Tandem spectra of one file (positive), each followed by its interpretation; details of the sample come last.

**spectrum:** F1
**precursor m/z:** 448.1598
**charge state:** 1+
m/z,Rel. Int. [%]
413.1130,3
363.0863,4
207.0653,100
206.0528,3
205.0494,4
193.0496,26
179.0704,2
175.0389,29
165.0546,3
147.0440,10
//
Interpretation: Best ion formula, uncertain: C22H26NO9+. Confidence 0.73. Elutes at 276 s.
Fragment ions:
- 147.0440 = C9H7O2+
- 175.0389 = C10H7O3+
- 193.0496 = C10H9O4+
- 207.0653 = C11H11O4+

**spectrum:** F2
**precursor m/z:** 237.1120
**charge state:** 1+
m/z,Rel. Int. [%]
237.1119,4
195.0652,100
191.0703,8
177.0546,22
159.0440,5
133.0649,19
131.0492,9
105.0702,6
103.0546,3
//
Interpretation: C13H17O4+; most likely C13H16O4 as [M+H]+. No structure assigned. Confidence 0.90. Elutes at 288 s.
Fragment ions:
- 105.0702 = C8H9+
- 131.0492 = C9H7O+
- 133.0649 = C9H9O+
- 159.0440 = C10H7O2+
- 177.0546 = C10H9O3+
- 191.0703 = C11H11O3+
- 195.0652 = C10H11O4+
- 237.1119 = C13H17O4+ precursor

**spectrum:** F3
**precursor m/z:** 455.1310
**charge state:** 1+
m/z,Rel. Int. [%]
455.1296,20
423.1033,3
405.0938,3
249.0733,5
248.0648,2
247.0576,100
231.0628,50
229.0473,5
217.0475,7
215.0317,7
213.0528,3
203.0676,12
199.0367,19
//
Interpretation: C22H24NaO9+; most likely C22H24O9 as [M+Na]+. No structure assigned. Confidence 0.99. Elutes at 293 s.
Fragment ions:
- 199.0367 = C10H8NaO3+
- 203.0676 = C10H12NaO3+
- 215.0317 = C10H8NaO4+
- 217.0475 = C10H10NaO4+
- 229.0473 = C11H10NaO4+
- 231.0628 = C11H12NaO4+
- 247.0576 = C11H12NaO5+
- 249.0733 = C11H14NaO5+
- 455.1296 = C22H24NaO9+ precursor

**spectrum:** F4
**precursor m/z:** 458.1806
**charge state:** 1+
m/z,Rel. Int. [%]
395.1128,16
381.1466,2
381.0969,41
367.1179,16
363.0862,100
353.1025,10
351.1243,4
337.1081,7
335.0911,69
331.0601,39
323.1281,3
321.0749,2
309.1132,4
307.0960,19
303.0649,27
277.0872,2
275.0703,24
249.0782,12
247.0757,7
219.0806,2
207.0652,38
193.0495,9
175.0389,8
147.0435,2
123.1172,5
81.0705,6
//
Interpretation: C24H28NO8+; most likely C24H24O8 as [M+NH4]+. No structure assigned. Confidence 0.91. Elutes at 296 s.
Fragment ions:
- 81.0705 = C6H9+
- 123.1172 = C9H15+
- 175.0389 = C10H7O3+
- 193.0495 = C10H9O4+
- 207.0652 = C11H11O4+
- 247.0757 = C17H11O2+
- 249.0782 = C16H11NO2+•
- 337.1081 = C20H17O5+
- 351.1243 = C21H19O5+
- 353.1025 = C20H17O6+
- 363.0862 = C21H15O6+
- 367.1179 = C21H19O6+
- 381.0969 = C21H17O7+
- 395.1128 = C22H19O7+

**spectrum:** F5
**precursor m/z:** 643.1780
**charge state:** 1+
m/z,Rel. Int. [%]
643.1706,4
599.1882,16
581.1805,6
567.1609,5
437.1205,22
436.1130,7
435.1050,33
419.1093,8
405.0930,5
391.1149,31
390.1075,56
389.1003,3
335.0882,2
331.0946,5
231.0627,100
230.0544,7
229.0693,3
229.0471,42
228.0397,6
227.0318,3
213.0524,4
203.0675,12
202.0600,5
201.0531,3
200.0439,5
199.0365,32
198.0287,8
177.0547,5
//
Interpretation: C33H32NaO12+; most likely C33H32O12 as [M+Na]+. No structure assigned. Confidence 0.92. Elutes at 300 s.
Fragment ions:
- 177.0547 = C10H9O3+
- 199.0365 = C10H8NaO3+
- 203.0675 = C10H12NaO3+
- 229.0471 = C11H10NaO4+
- 231.0627 = C11H12NaO4+
- 331.0946 = C19H16NaO4+
- 390.1075 = C21H19NaO6+•
- 391.1149 = C21H20NaO6+
- 435.1050 = C22H20NaO8+
- 437.1205 = C22H22NaO8+
- 581.1805 = C32H30NaO9+
- 599.1882 = C32H32NaO10+
Chance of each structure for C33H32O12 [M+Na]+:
- 6% COC(=O)C=Cc1ccc(OC(=Cc2ccc(OC(=Cc3ccc(OC)c(OC)c3)C(=O)OC)c(OC)c2)C(=O)O)c(OC)c1 (in silico)
- 6% CCOC(=O)C=Cc1cc(OC)c(O)c(-c2cc(C=C(Oc3ccc(C=CC(=O)OC)cc3OC)C(=O)O)cc(OC)c2O)c1 (in silico)
- 88% other

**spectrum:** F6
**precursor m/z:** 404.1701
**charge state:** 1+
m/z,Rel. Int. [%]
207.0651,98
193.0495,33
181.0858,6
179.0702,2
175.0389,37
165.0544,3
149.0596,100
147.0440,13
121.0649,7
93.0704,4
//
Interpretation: The ion is C21H26NO7+. Confidence 0.99. Elutes at 301 s.
Fragment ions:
- 93.0704 = C7H9+
- 121.0649 = C8H9O+
- 147.0440 = C9H7O2+
- 149.0596 = C9H9O2+
- 175.0389 = C10H7O3+
- 181.0858 = C10H13O3+
- 193.0495 = C10H9O4+
- 207.0651 = C11H11O4+

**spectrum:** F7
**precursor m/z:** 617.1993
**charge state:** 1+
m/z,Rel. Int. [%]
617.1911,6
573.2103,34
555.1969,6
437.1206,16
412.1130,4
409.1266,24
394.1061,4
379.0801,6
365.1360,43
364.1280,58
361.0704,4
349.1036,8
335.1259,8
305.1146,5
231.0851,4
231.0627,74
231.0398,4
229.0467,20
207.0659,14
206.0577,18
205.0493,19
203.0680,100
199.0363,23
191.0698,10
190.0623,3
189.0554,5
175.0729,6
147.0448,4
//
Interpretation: C32H34NaO11+; most likely C32H34O11 as [M+Na]+. No structure assigned. Confidence 0.92. Elutes at 304 s.
Fragment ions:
- 175.0729 = C9H12NaO2+
- 189.0554 = C11H9O3+
- 191.0698 = C11H11O3+
- 199.0363 = C10H8NaO3+
- 203.0680 = C10H12NaO3+
- 205.0493 = C11H9O4+
- 206.0577 = C11H10O4+•
- 207.0659 = C11H11O4+
- 231.0627 = C11H12NaO4+
- 231.0851 = C8H16NaO6+
- 305.1146 = C18H18NaO3+
- 335.1259 = C19H20NaO4+
- 364.1280 = C20H21NaO5+•
- 365.1360 = C20H22NaO5+
- 379.0801 = C19H16NaO7+
- 409.1266 = C21H22NaO7+
- 437.1206 = C22H22NaO8+
- 573.2103 = C31H34NaO9+

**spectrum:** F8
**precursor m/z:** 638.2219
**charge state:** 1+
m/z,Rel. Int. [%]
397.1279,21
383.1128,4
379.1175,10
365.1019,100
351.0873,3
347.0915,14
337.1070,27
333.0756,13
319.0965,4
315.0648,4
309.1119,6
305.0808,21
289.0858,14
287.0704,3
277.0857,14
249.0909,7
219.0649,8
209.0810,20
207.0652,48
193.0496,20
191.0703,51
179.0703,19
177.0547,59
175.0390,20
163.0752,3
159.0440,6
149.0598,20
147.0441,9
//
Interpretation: C33H36NO12+; most likely C33H32O12 as [M+NH4]+. No structure assigned. Confidence 0.90. Elutes at 313 s.
Fragment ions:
- 147.0441 = C9H7O2+
- 149.0598 = C9H9O2+
- 159.0440 = C10H7O2+
- 175.0390 = C10H7O3+
- 177.0547 = C10H9O3+
- 179.0703 = C10H11O3+
- 191.0703 = C11H11O3+
- 193.0496 = C10H9O4+
- 207.0652 = C11H11O4+
- 209.0810 = C11H13O4+
- 219.0649 = C12H11O4+
- 249.0909 = C17H13O2+
- 277.0857 = C18H13O3+
- 289.0858 = C19H13O3+
- 305.0808 = C19H13O4+
- 309.1119 = C19H17O4+
- 319.0965 = C20H15O4+
- 333.0756 = C20H13O5+
- 337.1070 = C20H17O5+
- 347.0915 = C21H15O5+
- 365.1019 = C21H17O6+
- 379.1175 = C22H19O6+
- 383.1128 = C21H19O7+
- 397.1279 = C22H21O7+

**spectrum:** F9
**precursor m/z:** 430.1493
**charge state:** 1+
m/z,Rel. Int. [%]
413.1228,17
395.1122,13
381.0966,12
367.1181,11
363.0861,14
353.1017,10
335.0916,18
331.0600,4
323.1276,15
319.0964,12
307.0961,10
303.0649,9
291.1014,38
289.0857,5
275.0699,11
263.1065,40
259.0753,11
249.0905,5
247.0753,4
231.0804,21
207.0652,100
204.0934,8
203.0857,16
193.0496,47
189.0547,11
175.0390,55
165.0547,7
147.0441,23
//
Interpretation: Best ion formula, uncertain: C22H24NO8+. Confidence 0.90. Elutes at 314 s.
Fragment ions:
- 147.0441 = C9H7O2+
- 165.0547 = C9H9O3+
- 175.0390 = C10H7O3+
- 189.0547 = C11H9O3+
- 193.0496 = C10H9O4+
- 203.0857 = C16H11+
- 207.0652 = C11H11O4+
- 231.0804 = C17H11O+
- 247.0753 = C17H11O2+
- 263.1065 = C18H15O2+
- 289.0857 = C19H13O3+
- 291.1014 = C19H15O3+
- 303.0649 = C19H11O4+
- 307.0961 = C19H15O4+
- 319.0964 = C20H15O4+
- 323.1276 = C20H19O4+
- 331.0600 = C20H11O5+
- 335.0916 = C20H15O5+
- 353.1017 = C20H17O6+
- 363.0861 = C21H15O6+
- 367.1181 = C21H19O6+
- 381.0966 = C21H17O7+
- 395.1122 = C22H19O7+
- 413.1228 = C22H21O8+

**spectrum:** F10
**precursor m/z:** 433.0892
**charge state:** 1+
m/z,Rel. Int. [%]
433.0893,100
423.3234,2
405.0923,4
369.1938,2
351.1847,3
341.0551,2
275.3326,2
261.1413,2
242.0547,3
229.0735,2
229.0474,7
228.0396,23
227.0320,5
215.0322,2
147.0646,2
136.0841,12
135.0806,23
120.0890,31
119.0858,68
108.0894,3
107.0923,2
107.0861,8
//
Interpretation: C22H18NaO8+; most likely C22H18O8 as [M+Na]+. No structure assigned. Confidence 0.92. Elutes at 322 s.
Fragment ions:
- 107.0861 = C8H11+
- 119.0858 = C9H11+
- 135.0806 = C9H11O+
- 227.0320 = C11H8NaO4+
- 228.0396 = C11H9NaO4+•
- 229.0474 = C11H10NaO4+
- 433.0893 = C22H18NaO8+ precursor

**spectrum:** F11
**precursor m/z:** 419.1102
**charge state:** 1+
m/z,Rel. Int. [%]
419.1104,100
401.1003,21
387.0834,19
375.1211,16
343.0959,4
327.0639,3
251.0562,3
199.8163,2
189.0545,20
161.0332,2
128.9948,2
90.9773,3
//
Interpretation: The ion is C22H20NaO7+. Confidence 0.93. Elutes at 324 s.
Fragment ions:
- 189.0545 = C11H9O3+
- 251.0562 = C12H11O6+
- 327.0639 = C19H12NaO4+
- 343.0959 = C20H16NaO4+
- 375.1211 = C21H20NaO5+
- 387.0834 = C21H16NaO6+
- 401.1003 = C22H18NaO6+
- 419.1104 = C22H20NaO7+ precursor

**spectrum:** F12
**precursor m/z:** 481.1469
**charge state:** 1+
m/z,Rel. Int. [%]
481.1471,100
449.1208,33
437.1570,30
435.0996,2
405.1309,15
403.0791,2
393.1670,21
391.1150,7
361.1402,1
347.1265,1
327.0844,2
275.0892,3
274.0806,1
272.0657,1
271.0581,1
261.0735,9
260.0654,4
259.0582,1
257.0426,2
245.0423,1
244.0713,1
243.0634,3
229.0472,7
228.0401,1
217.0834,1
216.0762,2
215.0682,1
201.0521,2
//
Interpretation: C24H26NaO9+; most likely C24H26O9 as [M+Na]+. No structure assigned. Confidence 0.94. Elutes at 326 s.
Fragment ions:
- 201.0521 = C10H10NaO3+
- 229.0472 = C11H10NaO4+
- 243.0634 = C12H12NaO4+
- 257.0426 = C12H10NaO5+
- 259.0582 = C12H12NaO5+
- 260.0654 = C12H13NaO5+•
- 261.0735 = C12H14NaO5+
- 275.0892 = C13H16NaO5+
- 327.0844 = C16H16NaO6+
- 391.1150 = C21H20NaO6+
- 393.1670 = C22H26NaO5+
- 405.1309 = C22H22NaO6+
- 437.1570 = C23H26NaO7+
- 449.1208 = C23H22NaO8+
- 481.1471 = C24H26NaO9+ precursor

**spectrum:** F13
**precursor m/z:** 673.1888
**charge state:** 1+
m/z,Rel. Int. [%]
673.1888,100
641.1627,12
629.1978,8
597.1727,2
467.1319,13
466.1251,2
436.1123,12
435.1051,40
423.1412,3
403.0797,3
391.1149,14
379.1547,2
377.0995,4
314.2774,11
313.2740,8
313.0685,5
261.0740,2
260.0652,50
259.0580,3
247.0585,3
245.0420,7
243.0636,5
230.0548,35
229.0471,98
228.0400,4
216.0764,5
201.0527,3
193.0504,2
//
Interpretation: C34H34NaO13+; most likely C34H34O13 as [M+Na]+. No structure assigned. Likely class: Benzene and substituted derivatives. Confidence 0.92. Elutes at 342 s.
Fragment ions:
- 229.0471 = C11H10NaO4+
- 230.0548 = C11H11NaO4+•
- 243.0636 = C12H12NaO4+
- 245.0420 = C11H10NaO5+
- 260.0652 = C12H13NaO5+•
- 313.0685 = C15H14NaO6+
- 391.1149 = C21H20NaO6+
- 435.1051 = C22H20NaO8+
- 436.1123 = C22H21NaO8+•
- 467.1319 = C23H24NaO9+
- 641.1627 = C33H30NaO12+
- 673.1888 = C34H34NaO13+ precursor

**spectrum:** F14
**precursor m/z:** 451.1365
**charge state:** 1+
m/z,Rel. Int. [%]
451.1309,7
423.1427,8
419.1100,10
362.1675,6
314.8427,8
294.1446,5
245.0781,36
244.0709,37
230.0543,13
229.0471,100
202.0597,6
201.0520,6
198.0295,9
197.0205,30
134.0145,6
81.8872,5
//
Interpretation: C23H24NaO8+; most likely C23H24O8 as [M+Na]+. No structure assigned. Confidence 0.94. Elutes at 364 s.
Fragment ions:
- 197.0205 = C10H6NaO3+
- 201.0520 = C10H10NaO3+
- 229.0471 = C11H10NaO4+
- 244.0709 = C12H13NaO4+•
- 245.0781 = C12H14NaO4+
- 419.1100 = C22H20NaO7+
- 423.1427 = C22H24NaO7+

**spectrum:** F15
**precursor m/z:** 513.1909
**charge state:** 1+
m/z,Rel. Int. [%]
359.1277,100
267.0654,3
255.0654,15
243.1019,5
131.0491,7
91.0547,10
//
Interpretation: C31H29O7+; most likely C31H28O7 as [M+H]+. No structure assigned. Likely class: Diarylheptanoids. Confidence 0.97. Elutes at 404 s.
Fragment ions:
- 91.0547 = C7H7+
- 131.0491 = C9H7O+
- 243.1019 = C15H15O3+
- 255.0654 = C15H11O4+
- 359.1277 = C23H19O4+
Chance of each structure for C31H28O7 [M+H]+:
- 10% COc1cc(O)c(C(c2ccccc2)c2c(O)c(C)c(O)c3c2OC(c2ccccc2)CC3=O)c(O)c1C
- 90% other

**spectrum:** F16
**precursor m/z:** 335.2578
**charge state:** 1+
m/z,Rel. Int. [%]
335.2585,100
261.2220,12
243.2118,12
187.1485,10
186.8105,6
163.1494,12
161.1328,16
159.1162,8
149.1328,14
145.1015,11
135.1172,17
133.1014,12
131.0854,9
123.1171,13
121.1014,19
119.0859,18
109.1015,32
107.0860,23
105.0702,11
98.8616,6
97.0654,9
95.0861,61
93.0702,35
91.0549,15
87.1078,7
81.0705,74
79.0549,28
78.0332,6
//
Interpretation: The ion is C21H35O3+. Confidence 1.00. Elutes at 418 s.
Fragment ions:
- 79.0549 = C6H7+
- 81.0705 = C6H9+
- 91.0549 = C7H7+
- 93.0702 = C7H9+
- 95.0861 = C7H11+
- 97.0654 = C6H9O+
- 105.0702 = C8H9+
- 107.0860 = C8H11+
- 109.1015 = C8H13+
- 119.0859 = C9H11+
- 121.1014 = C9H13+
- 123.1171 = C9H15+
- 131.0854 = C10H11+
- 133.1014 = C10H13+
- 135.1172 = C10H15+
- 145.1015 = C11H13+
- 149.1328 = C11H17+
- 161.1328 = C12H17+
- 163.1494 = C12H19+
- 187.1485 = C14H19+
- 243.2118 = C18H27+
- 261.2220 = C18H29O+
- 335.2585 = C21H35O3+ precursor

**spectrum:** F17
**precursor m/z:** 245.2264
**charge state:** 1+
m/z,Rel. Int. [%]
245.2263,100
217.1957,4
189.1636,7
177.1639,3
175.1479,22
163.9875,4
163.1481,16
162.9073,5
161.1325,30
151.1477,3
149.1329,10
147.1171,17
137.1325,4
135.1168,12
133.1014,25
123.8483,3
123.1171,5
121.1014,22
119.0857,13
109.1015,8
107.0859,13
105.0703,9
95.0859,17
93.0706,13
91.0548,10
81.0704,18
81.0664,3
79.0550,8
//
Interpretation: The ion is C18H29+. Confidence 1.00. Elutes at 458 s.
Fragment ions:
- 79.0550 = C6H7+
- 81.0704 = C6H9+
- 91.0548 = C7H7+
- 93.0706 = C7H9+
- 95.0859 = C7H11+
- 105.0703 = C8H9+
- 107.0859 = C8H11+
- 109.1015 = C8H13+
- 119.0857 = C9H11+
- 121.1014 = C9H13+
- 123.1171 = C9H15+
- 133.1014 = C10H13+
- 135.1168 = C10H15+
- 137.1325 = C10H17+
- 147.1171 = C11H15+
- 149.1329 = C11H17+
- 151.1477 = C11H19+
- 161.1325 = C12H17+
- 163.1481 = C12H19+
- 175.1479 = C13H19+
- 177.1639 = C13H21+
- 189.1636 = C14H21+
- 217.1957 = C16H25+
- 245.2263 = C18H29+ precursor

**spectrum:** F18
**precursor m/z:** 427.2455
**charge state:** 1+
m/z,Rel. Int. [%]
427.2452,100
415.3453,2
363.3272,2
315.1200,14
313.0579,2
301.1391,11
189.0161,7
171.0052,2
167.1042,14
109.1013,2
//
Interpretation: C24H36NaO5+; most likely C24H36O5 as [M+Na]+. No structure assigned. Likely class: Benzene and substituted derivatives. Confidence 0.98. Elutes at 500 s.
Fragment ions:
- 109.1013 = C8H13+
- 167.1042 = C8H16NaO2+
- 189.0161 = C8H6NaO4+
- 315.1200 = C16H20NaO5+
- 427.2452 = C24H36NaO5+ precursor
Chance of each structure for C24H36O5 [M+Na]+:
- 8% CCCCC(CC)COC(=O)c1ccccc1C(=O)OCC(CC)CCC(C)=O (in silico)
- 5% 2-O-octanoyl 1-O-octyl benzene-1,2-dicarboxylate, CCCCCCCCOC(=O)c1ccccc1C(=O)OC(=O)CCCCCCC
- 87% other

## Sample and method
Organism or sample type: Stachytarpheta cayennensis
MS platform: Q Exactive
Extract: methanol-water (4:1)
Material: plant
Method: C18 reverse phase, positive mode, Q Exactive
Latitude and longitude as deposited: 21.63 N, 158.05 W
Data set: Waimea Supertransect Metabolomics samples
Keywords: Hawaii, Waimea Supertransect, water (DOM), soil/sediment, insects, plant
